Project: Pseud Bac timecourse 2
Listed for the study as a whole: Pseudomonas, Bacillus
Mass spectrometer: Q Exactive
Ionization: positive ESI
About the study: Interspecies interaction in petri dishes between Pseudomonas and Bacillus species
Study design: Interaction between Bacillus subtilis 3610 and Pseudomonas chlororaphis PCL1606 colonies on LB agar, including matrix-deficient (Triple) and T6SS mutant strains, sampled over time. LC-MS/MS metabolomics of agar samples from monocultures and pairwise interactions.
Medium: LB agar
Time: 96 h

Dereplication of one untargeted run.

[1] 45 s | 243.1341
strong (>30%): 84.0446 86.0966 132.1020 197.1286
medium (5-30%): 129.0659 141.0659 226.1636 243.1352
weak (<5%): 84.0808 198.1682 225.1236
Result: Main product ions: 132.1020 C6H14NO2+, 86.0966 C5H12N+. Composition C11H19N2O4+; not identified further.

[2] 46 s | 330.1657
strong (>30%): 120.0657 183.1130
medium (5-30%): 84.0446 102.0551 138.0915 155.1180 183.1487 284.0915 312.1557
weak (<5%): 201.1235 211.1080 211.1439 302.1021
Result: Peaks explained: 312.1557 C14H22N3O5+, 183.1487 C10H19N2O+, 183.1130 C9H15N2O2+, 120.0657 C4H10NO3+, 102.0551 C4H8NO2+, 84.0446 C4H6NO+. Composition C14H24N3O6+; not identified further.

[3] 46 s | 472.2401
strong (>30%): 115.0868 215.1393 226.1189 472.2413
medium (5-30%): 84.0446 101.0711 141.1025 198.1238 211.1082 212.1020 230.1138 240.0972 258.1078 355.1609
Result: Main product ions: 226.1189 C10H16N3O3+, 215.1393 C10H19N2O3+, 115.0868 C5H11N2O+. Likely formula C20H33N5O8 ([M+H]+, ion C20H34N5O8+).
